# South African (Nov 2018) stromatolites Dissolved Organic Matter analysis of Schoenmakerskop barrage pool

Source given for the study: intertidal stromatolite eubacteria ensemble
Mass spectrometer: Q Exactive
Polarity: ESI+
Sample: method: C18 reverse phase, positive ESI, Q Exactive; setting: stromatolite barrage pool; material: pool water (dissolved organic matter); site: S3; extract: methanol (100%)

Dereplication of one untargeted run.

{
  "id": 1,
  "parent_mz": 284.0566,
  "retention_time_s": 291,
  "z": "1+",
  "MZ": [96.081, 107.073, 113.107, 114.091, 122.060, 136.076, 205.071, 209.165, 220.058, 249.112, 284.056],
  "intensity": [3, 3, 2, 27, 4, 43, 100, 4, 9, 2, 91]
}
C10H13F3NO3S+; most likely C10H12F3NO3S as [M+H]+. No structure assigned. Confidence 0.99.
Peak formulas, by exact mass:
- 284.056 = C10H13F3NO3S+ (precursor)
- 220.058 = C9H9F3NO2+
- 205.071 = C9H10F3NO+•
- 136.076 = C8H10NO+
- 122.060 = C7H8NO+
- 114.091 = C6H12NO+
Possible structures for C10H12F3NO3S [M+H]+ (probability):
- 18% Cc1c(OCC(F)(F)F)ccnc1CS(C)(=O)=O
- 82% something else

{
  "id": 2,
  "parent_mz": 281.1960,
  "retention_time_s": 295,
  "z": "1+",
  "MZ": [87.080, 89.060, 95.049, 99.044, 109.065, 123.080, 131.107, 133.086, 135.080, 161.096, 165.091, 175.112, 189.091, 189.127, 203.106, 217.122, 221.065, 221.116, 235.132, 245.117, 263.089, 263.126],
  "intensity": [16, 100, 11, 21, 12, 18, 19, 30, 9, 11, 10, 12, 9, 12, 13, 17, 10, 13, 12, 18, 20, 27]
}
C13H29O6+; most likely C13H28O6 as [M+H]+. No structure assigned. Confidence 0.99.
Peak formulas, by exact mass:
- 165.091 = C10H13O2+
- 135.080 = C9H11O+
- 133.086 = C6H13O3+
- 131.107 = C7H15O2+
- 123.080 = C8H11O+
- 109.065 = C7H9O+
- 99.044 = C5H7O2+
- 95.049 = C6H7O+
- 89.060 = C4H9O2+
- 87.080 = C5H11O+
Possible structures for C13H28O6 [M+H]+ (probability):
- 21% 2-[2-[2-[2-(2-propoxyethoxy)ethoxy]ethoxy]ethoxy]ethanol, CCCOCCOCCOCCOCCOCCO
- 79% something else

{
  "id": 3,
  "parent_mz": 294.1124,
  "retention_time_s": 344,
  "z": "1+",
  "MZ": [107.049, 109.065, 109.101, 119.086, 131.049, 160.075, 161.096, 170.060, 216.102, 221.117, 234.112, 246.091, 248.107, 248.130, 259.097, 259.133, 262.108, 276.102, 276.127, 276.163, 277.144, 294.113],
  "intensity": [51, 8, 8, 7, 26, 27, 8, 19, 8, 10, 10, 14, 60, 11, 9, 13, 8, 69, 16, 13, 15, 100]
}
Composition C18H16NO3+; not identified further. Confidence 1.00.
Peak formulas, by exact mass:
- 294.113 = C18H16NO3+ (precursor)
- 276.102 = C18H14NO2+
- 248.107 = C17H14NO+
- 246.091 = C17H12NO+
- 170.060 = C11H8NO+
- 160.075 = C10H10NO+
- 131.049 = C9H7O+
- 119.086 = C9H11+
- 109.065 = C7H9O+
- 107.049 = C7H7O+
Possible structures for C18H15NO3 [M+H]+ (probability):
- 16% O=C(Cc1ccc(O)cc1)C(=O)Cc1c[nH]c2ccccc12 (in silico)
- 84% something else

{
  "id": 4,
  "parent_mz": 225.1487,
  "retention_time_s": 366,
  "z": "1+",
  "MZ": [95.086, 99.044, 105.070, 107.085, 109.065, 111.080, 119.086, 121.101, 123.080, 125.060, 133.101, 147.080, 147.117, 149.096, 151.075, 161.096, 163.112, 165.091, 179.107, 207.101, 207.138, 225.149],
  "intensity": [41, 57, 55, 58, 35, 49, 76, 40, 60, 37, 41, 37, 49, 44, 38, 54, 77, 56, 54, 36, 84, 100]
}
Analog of Walleminone (C=C1CC(O)C(O)C(C)C(=O)CC2C1CC2(C)C); mass difference -28.0313, -C2H4. That gives C13H20O3 ([M+H]+). The link is tentative.
Peak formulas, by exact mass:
- 225.149 = C13H21O3+ (precursor)
- 207.138 = C13H19O2+
- 179.107 = C11H15O2+
- 165.091 = C10H13O2+
- 163.112 = C11H15O+
- 161.096 = C11H13O+
- 151.075 = C9H11O2+
- 149.096 = C10H13O+
- 147.117 = C11H15+
- 133.101 = C10H13+
- 125.060 = C7H9O2+
- 123.080 = C8H11O+
- 119.086 = C9H11+
- 111.080 = C7H11O+
- 109.065 = C7H9O+
- 107.085 = C8H11+
- 105.070 = C8H9+
- 99.044 = C5H7O2+
- 95.086 = C7H11+

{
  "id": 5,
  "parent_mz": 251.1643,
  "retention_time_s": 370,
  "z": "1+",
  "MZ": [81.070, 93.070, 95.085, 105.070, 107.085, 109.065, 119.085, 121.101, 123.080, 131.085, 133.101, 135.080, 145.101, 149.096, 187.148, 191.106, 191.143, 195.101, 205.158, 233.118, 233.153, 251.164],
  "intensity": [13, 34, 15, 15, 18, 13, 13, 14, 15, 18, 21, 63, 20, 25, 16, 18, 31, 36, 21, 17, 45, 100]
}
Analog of Rupestonic acid (C=C(C(=O)O)C1CCC(C)C2CC(=O)C(C)=C2C1); mass difference +2.0157, +H2. That gives C15H22O3 ([M+H]+). The formula is firmer than the structure.
Peak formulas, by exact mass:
- 251.164 = C15H23O3+ (precursor)
- 233.153 = C15H21O2+
- 205.158 = C14H21O+
- 191.143 = C13H19O+
- 191.106 = C12H15O2+
- 187.148 = C14H19+
- 149.096 = C10H13O+
- 145.101 = C11H13+
- 135.080 = C9H11O+
- 133.101 = C10H13+
- 131.085 = C10H11+
- 123.080 = C8H11O+
- 119.085 = C9H11+
- 109.065 = C7H9O+
- 107.085 = C8H11+
- 105.070 = C8H9+
- 95.085 = C7H11+
- 93.070 = C7H9+
- 81.070 = C6H9+

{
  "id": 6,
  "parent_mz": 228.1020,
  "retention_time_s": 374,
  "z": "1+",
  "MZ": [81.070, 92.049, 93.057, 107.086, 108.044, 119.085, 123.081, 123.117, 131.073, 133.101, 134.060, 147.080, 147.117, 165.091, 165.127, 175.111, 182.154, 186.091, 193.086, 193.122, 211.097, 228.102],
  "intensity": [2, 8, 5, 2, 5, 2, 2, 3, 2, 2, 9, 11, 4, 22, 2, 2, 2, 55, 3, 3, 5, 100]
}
Composition C14H14NO2+; not identified further. Confidence 0.99.
Peak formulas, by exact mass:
- 228.102 = C14H14NO2+ (precursor)
- 186.091 = C12H12NO+
- 147.080 = C10H11O+
- 134.060 = C8H8NO+
- 108.044 = C6H6NO+
- 92.049 = C6H6N+

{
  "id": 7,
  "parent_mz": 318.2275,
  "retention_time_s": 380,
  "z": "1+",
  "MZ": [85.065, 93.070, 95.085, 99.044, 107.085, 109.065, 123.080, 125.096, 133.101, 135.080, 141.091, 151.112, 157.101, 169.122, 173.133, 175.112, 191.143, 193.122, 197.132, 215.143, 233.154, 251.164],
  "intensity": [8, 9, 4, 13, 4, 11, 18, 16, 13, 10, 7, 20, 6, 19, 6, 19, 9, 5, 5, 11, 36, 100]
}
C16H32NO5+; most likely C16H28O5 as [M+NH4]+. No structure assigned. Confidence 0.91.
Peak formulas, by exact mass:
- 251.164 = C15H23O3+
- 233.154 = C15H21O2+
- 215.143 = C15H19O+
- 191.143 = C13H19O+
- 173.133 = C13H17+
- 169.122 = C10H17O2+
- 157.101 = C12H13+
- 151.112 = C10H15O+
- 141.091 = C8H13O2+
- 135.080 = C9H11O+
- 133.101 = C10H13+
- 125.096 = C8H13O+
- 123.080 = C8H11O+
- 109.065 = C7H9O+
- 107.085 = C8H11+
- 99.044 = C5H7O2+
- 95.085 = C7H11+
- 93.070 = C7H9+
- 85.065 = C5H9O+

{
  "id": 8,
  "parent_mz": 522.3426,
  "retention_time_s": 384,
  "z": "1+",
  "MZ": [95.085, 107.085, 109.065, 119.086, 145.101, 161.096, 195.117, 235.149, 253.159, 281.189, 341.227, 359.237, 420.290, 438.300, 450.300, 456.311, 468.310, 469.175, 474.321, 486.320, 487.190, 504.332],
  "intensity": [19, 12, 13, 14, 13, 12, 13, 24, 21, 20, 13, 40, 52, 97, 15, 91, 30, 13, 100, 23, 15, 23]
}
Composition C29H48NO7+; not identified further. Confidence 0.95.
Peak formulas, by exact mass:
- 504.332 = C29H46NO6+
- 486.320 = C29H44NO5+
- 474.321 = C28H44NO5+
- 468.310 = C29H42NO4+
- 456.311 = C28H42NO4+
- 450.300 = C29H40NO3+
- 438.300 = C28H40NO3+
- 420.290 = C28H38NO2+
- 359.237 = C26H31O+
- 281.189 = C20H25O+
- 253.159 = C18H21O+
- 195.117 = C15H15+
- 161.096 = C11H13O+
- 145.101 = C11H13+
- 119.086 = C9H11+
- 109.065 = C7H9O+
- 107.085 = C8H11+
- 95.085 = C7H11+

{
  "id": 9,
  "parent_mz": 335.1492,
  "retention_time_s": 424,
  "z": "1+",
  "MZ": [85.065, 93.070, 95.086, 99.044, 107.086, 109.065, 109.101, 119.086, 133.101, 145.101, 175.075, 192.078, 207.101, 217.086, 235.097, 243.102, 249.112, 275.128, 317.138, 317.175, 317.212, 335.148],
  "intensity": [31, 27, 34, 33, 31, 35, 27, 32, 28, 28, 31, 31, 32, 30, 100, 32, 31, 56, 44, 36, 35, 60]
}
Ion formula probably C18H23O6+. Confidence 0.79.
Peak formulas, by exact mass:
- 335.148 = C18H23O6+ (precursor)
- 317.138 = C18H21O5+
- 275.128 = C16H19O4+
- 249.112 = C14H17O4+
- 243.102 = C15H15O3+
- 235.097 = C13H15O4+
- 217.086 = C13H13O3+
- 207.101 = C12H15O3+
- 192.078 = C11H12O3+•
- 175.075 = C11H11O2+
- 145.101 = C11H13+
- 133.101 = C10H13+
- 119.086 = C9H11+
- 109.101 = C8H13+
- 109.065 = C7H9O+
- 107.086 = C8H11+
- 99.044 = C5H7O2+
- 95.086 = C7H11+
- 93.070 = C7H9+
- 85.065 = C5H9O+

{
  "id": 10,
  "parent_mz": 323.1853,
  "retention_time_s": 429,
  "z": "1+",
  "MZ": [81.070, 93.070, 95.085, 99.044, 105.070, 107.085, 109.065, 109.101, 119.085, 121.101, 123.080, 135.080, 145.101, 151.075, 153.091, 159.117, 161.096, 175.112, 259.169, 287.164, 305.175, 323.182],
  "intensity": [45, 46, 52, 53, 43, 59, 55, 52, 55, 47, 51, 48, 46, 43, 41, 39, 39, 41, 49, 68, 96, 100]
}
No confident match or formula.

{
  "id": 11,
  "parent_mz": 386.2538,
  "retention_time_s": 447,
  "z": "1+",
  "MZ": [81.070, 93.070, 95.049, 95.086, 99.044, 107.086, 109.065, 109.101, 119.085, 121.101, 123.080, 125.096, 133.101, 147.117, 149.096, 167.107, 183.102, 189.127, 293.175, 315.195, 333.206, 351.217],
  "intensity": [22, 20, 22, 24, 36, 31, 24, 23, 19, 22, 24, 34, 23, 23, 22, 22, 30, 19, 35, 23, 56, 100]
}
Ion formula probably C20H36NO6+. Confidence 0.85.
Peak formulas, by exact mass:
- 351.217 = C20H31O5+
- 333.206 = C20H29O4+
- 315.195 = C20H27O3+
- 293.175 = C17H25O4+
- 189.127 = C13H17O+
- 183.102 = C10H15O3+
- 167.107 = C10H15O2+
- 149.096 = C10H13O+
- 147.117 = C11H15+
- 133.101 = C10H13+
- 125.096 = C8H13O+
- 123.080 = C8H11O+
- 119.085 = C9H11+
- 109.101 = C8H13+
- 109.065 = C7H9O+
- 107.086 = C8H11+
- 99.044 = C5H7O2+
- 95.086 = C7H11+
- 95.049 = C6H7O+
- 93.070 = C7H9+
- 81.070 = C6H9+

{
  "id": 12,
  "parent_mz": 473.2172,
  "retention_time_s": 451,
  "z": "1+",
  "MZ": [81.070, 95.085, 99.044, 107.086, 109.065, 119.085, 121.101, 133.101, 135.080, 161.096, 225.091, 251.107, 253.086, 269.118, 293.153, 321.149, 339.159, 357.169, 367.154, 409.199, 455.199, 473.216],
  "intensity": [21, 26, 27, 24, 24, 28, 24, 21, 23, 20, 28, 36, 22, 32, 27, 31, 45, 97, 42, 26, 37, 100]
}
Composition C26H33O8+; not identified further. Confidence 0.94.
Peak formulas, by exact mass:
- 473.216 = C26H33O8+ (precursor)
- 367.154 = C22H23O5+
- 357.169 = C21H25O5+
- 339.159 = C21H23O4+
- 321.149 = C21H21O3+
- 293.153 = C20H21O2+
- 269.118 = C17H17O3+
- 253.086 = C16H13O3+
- 251.107 = C17H15O2+
- 225.091 = C15H13O2+
- 161.096 = C11H13O+
- 135.080 = C9H11O+
- 133.101 = C10H13+
- 119.085 = C9H11+
- 109.065 = C7H9O+
- 107.086 = C8H11+
- 99.044 = C5H7O2+
- 95.085 = C7H11+
- 81.070 = C6H9+

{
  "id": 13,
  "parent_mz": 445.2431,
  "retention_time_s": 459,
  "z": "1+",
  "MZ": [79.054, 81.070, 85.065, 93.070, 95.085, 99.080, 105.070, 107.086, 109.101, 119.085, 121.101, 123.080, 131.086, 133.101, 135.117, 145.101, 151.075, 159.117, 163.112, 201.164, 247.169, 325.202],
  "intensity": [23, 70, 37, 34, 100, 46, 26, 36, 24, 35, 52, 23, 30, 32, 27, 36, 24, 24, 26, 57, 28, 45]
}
C22H37O9+; most likely C22H36O9 as [M+H]+. No structure assigned. Confidence 0.88.
Peak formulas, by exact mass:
- 247.169 = C16H23O2+
- 201.164 = C15H21+
- 163.112 = C11H15O+
- 159.117 = C12H15+
- 151.075 = C9H11O2+
- 145.101 = C11H13+
- 135.117 = C10H15+
- 133.101 = C10H13+
- 131.086 = C10H11+
- 123.080 = C8H11O+
- 119.085 = C9H11+
- 109.101 = C8H13+
- 107.086 = C8H11+
- 105.070 = C8H9+
- 99.080 = C6H11O+
- 95.085 = C7H11+
- 93.070 = C7H9+
- 85.065 = C5H9O+
- 81.070 = C6H9+
- 79.054 = C6H7+

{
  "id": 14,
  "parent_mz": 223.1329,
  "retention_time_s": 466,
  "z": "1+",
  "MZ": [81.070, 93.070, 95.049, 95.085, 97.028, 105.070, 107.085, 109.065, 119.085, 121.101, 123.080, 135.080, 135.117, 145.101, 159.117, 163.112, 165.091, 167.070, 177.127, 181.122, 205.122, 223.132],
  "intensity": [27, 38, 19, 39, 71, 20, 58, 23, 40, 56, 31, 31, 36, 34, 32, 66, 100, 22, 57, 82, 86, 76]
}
Level 3: related to the [M+H]+ ion of Eremofortin B, CC(C)=C1CC2(C)C(=CC1=O)C1OC1C(O)C2C, with -C2H2 (-26.0157 Da). Ion C13H19O3+, neutral C13H18O3. Treat the relationship as a lead only.
Peak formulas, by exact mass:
- 223.132 = C13H19O3+ (precursor)
- 205.122 = C13H17O2+
- 177.127 = C12H17O+
- 167.070 = C9H11O3+
- 165.091 = C10H13O2+
- 163.112 = C11H15O+
- 159.117 = C12H15+
- 145.101 = C11H13+
- 135.117 = C10H15+
- 135.080 = C9H11O+
- 123.080 = C8H11O+
- 119.085 = C9H11+
- 109.065 = C7H9O+
- 107.085 = C8H11+
- 105.070 = C8H9+
- 95.085 = C7H11+
- 95.049 = C6H7O+
- 93.070 = C7H9+
- 81.070 = C6H9+

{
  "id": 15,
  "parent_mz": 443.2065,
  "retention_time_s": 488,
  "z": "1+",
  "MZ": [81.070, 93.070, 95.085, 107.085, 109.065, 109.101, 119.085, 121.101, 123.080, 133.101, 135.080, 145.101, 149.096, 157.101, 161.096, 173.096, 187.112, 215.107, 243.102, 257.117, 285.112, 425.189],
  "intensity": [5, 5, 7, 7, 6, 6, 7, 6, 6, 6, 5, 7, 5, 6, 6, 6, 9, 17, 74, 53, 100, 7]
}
Ion formula probably C25H31O7+. May be an in-source fragment. Confidence 0.62.
Peak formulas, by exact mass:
- 285.112 = C17H17O4+
- 257.117 = C16H17O3+
- 243.102 = C15H15O3+
- 215.107 = C14H15O2+
- 187.112 = C13H15O+
- 173.096 = C12H13O+
- 161.096 = C11H13O+
- 157.101 = C12H13+
- 149.096 = C10H13O+
- 145.101 = C11H13+
- 135.080 = C9H11O+
- 133.101 = C10H13+
- 123.080 = C8H11O+
- 119.085 = C9H11+
- 109.101 = C8H13+
- 109.065 = C7H9O+
- 107.085 = C8H11+
- 95.085 = C7H11+
- 93.070 = C7H9+
- 81.070 = C6H9+

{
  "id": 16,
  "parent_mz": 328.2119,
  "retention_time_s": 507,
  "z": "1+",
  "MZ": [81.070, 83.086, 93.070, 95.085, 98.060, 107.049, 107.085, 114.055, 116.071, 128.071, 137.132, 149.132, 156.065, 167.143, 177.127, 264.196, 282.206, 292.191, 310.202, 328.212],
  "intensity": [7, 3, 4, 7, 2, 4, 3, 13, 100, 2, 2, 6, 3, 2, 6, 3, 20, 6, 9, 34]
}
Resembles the [M+H]+ spectrum of 3-hydroxyundecanoyl proline (CCCCCCCCC(O)CC(=O)N1CCCC1C(=O)O, m/z 300.2169); the precursor differs by +CO. Formula C17H29NO5, [M+H]+. The formula is firmer than the structure.
Peak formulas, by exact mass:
- 328.212 = C17H30NO5+ (precursor)
- 310.202 = C17H28NO4+
- 282.206 = C16H28NO3+
- 264.196 = C16H26NO2+
- 177.127 = C12H17O+
- 167.143 = C11H19O+
- 149.132 = C11H17+
- 116.071 = C5H10NO2+
- 114.055 = C5H8NO2+
- 107.085 = C8H11+
- 107.049 = C7H7O+
- 98.060 = C5H8NO+
- 95.085 = C7H11+
- 93.070 = C7H9+
- 83.086 = C6H11+
- 81.070 = C6H9+

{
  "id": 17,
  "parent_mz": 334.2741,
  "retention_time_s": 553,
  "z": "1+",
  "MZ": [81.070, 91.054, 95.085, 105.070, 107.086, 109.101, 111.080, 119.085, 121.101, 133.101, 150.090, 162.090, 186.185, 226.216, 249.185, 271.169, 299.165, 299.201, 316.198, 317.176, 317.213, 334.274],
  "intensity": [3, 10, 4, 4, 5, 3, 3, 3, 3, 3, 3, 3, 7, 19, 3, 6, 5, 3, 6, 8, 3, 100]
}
Composition C21H36NO2+; not identified further. Confidence 0.91.
Peak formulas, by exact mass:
- 334.274 = C21H36NO2+ (precursor)
- 249.185 = C16H25O2+
- 226.216 = C14H28NO+
- 186.185 = C11H24NO+
- 162.090 = C10H12NO+
- 150.090 = C9H12NO+
- 133.101 = C10H13+
- 119.085 = C9H11+
- 111.080 = C7H11O+
- 109.101 = C8H13+
- 107.086 = C8H11+
- 105.070 = C8H9+
- 95.085 = C7H11+
- 91.054 = C7H7+
- 81.070 = C6H9+

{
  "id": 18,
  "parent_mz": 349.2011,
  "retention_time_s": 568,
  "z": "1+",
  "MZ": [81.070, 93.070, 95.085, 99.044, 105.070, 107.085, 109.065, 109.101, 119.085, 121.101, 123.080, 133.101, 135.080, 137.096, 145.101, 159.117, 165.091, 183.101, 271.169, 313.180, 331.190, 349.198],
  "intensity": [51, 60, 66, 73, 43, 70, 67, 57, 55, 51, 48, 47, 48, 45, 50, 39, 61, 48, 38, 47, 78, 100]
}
Unknown.

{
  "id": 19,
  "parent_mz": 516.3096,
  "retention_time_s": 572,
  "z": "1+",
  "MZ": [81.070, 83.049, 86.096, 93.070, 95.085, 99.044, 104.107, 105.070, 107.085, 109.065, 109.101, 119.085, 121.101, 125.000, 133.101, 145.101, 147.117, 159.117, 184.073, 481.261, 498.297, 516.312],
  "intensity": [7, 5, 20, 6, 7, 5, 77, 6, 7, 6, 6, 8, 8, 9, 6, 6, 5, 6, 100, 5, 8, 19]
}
lysophosphatidylcholine; LPC 18:4; C26H46NO7P; [M+H]+.
Peak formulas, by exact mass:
- 516.312 = C26H47NO7P+ (precursor)
- 498.297 = C26H45NO6P+
- 184.073 = C5H15NO4P+
- 159.117 = C12H15+
- 147.117 = C11H15+
- 145.101 = C11H13+
- 133.101 = C10H13+
- 125.000 = C2H6O4P+
- 119.085 = C9H11+
- 109.101 = C8H13+
- 109.065 = C7H9O+
- 107.085 = C8H11+
- 105.070 = C8H9+
- 104.107 = C5H14NO+
- 99.044 = C5H7O2+
- 95.085 = C7H11+
- 93.070 = C7H9+
- 86.096 = C5H12N+
- 83.049 = C5H7O+
- 81.070 = C6H9+

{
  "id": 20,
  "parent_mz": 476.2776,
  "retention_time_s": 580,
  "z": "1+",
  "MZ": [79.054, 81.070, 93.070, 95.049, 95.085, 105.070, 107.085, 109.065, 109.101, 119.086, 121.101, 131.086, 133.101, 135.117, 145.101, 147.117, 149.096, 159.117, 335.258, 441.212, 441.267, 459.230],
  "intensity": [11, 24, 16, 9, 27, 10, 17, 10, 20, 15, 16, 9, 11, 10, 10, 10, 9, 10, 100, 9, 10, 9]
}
Lipid: LPE 18:3 (C23H42NO7P, [M+H]+). The chain is known only by its carbons and double bonds.
Peak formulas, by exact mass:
- 335.258 = C21H35O3+
- 159.117 = C12H15+
- 149.096 = C10H13O+
- 147.117 = C11H15+
- 145.101 = C11H13+
- 135.117 = C10H15+
- 133.101 = C10H13+
- 131.086 = C10H11+
- 119.086 = C9H11+
- 109.101 = C8H13+
- 109.065 = C7H9O+
- 107.085 = C8H11+
- 105.070 = C8H9+
- 95.085 = C7H11+
- 95.049 = C6H7O+
- 93.070 = C7H9+
- 81.070 = C6H9+
- 79.054 = C6H7+

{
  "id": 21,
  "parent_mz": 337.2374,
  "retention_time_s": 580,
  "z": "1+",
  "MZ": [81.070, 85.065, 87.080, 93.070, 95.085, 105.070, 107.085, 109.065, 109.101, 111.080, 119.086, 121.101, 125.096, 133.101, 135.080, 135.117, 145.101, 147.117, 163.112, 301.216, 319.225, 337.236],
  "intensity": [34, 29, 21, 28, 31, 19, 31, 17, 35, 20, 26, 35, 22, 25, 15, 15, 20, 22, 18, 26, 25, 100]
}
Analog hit: FA 18:2;O3 | [M+H-2H2O]+ | delta +44.0262 | +C2H4O. That gives C20H33O4+. The formula is firmer than the structure.
Peak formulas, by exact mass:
- 337.236 = C20H33O4+ (precursor)
- 301.216 = C20H29O2+
- 163.112 = C11H15O+
- 147.117 = C11H15+
- 145.101 = C11H13+
- 135.117 = C10H15+
- 135.080 = C9H11O+
- 133.101 = C10H13+
- 125.096 = C8H13O+
- 119.086 = C9H11+
- 111.080 = C7H11O+
- 109.101 = C8H13+
- 109.065 = C7H9O+
- 107.085 = C8H11+
- 105.070 = C8H9+
- 95.085 = C7H11+
- 93.070 = C7H9+
- 81.070 = C6H9+

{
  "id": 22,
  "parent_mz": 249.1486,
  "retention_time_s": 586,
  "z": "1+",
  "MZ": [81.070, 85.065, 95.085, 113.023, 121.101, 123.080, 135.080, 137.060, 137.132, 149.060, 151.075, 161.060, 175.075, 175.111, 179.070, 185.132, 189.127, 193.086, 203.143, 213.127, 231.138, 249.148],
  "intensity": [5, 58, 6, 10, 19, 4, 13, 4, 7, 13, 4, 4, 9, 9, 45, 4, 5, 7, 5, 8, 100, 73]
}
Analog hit: 9a-hydroxy-3,4a,5-trimethyl-5,6,7,8,8a,9-hexahydro-4H-benzo[f][1]benzofuran-2-one | CC1=C2CC3(C)C(C)CCCC3CC2(O)OC1=O | [M+H-H2O]+ | delta +15.9949 | +O. Ion formula C15H21O3+. The scaffold is a hypothesis.
Peak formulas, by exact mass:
- 249.148 = C15H21O3+ (precursor)
- 231.138 = C15H19O2+
- 213.127 = C15H17O+
- 203.143 = C14H19O+
- 193.086 = C11H13O3+
- 179.070 = C10H11O3+
- 175.111 = C12H15O+
- 175.075 = C11H11O2+
- 161.060 = C10H9O2+
- 151.075 = C9H11O2+
- 149.060 = C9H9O2+
- 137.060 = C8H9O2+
- 135.080 = C9H11O+
- 123.080 = C8H11O+
- 95.085 = C7H11+
- 85.065 = C5H9O+
- 81.070 = C6H9+

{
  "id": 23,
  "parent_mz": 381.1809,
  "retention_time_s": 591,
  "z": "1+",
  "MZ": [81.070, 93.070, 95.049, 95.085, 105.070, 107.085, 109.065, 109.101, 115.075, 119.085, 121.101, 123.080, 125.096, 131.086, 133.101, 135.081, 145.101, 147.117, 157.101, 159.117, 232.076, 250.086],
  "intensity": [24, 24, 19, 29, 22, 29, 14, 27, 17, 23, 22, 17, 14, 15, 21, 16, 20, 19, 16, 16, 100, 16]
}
C22H25N2O4+; most likely C22H21NO4 as [M+NH4]+. No structure assigned. Class: Benzene and substituted derivatives. Confidence 0.96.
Peak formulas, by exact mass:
- 250.086 = C16H12NO2+
- 232.076 = C16H10NO+
- 159.117 = C12H15+
- 157.101 = C12H13+
- 147.117 = C11H15+
- 145.101 = C11H13+
- 135.081 = C9H11O+
- 133.101 = C10H13+
- 131.086 = C10H11+
- 125.096 = C8H13O+
- 123.080 = C8H11O+
- 119.085 = C9H11+
- 115.075 = C6H11O2+
- 109.101 = C8H13+
- 109.065 = C7H9O+
- 107.085 = C8H11+
- 105.070 = C8H9+
- 95.085 = C7H11+
- 95.049 = C6H7O+
- 93.070 = C7H9+
- 81.070 = C6H9+
Possible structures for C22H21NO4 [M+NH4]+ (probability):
- 13% CCC(COC(=O)C(C#N)=C(c1ccccc1)c1ccccc1)CC(=O)O
- 6% 4-acetyloxybutyl 2-cyano-3,3-diphenylprop-2-enoate, CC(=O)OCCCCOC(=O)C(C#N)=C(c1ccccc1)c1ccccc1
- 81% something else

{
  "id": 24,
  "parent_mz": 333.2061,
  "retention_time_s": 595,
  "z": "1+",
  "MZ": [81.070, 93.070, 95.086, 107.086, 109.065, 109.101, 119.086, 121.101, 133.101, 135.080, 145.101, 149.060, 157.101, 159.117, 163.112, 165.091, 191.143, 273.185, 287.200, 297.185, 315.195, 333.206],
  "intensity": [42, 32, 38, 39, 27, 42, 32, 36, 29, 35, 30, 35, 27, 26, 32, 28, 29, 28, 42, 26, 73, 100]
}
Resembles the [M+H-2H2O]+ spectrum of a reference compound (CC1CCC2(CO)C(C(=O)O)=CCCC2C1(C)CCC(CO)CCO, m/z 319.2268); the precursor differs by +O -H2. Ion formula C20H29O4+. The formula is firmer than the structure.
Peak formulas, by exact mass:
- 333.206 = C20H29O4+ (precursor)
- 315.195 = C20H27O3+
- 297.185 = C20H25O2+
- 287.200 = C19H27O2+
- 163.112 = C11H15O+
- 159.117 = C12H15+
- 157.101 = C12H13+
- 145.101 = C11H13+
- 135.080 = C9H11O+
- 133.101 = C10H13+
- 119.086 = C9H11+
- 109.101 = C8H13+
- 109.065 = C7H9O+
- 107.086 = C8H11+
- 95.086 = C7H11+
- 93.070 = C7H9+
- 81.070 = C6H9+

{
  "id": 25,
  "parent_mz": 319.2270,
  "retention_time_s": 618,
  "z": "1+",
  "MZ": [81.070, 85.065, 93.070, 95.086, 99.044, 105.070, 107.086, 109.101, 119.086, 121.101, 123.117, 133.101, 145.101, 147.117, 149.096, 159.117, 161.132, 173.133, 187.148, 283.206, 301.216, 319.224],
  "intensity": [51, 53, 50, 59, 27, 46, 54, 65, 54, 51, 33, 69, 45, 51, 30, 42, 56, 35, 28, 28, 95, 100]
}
Unassigned.
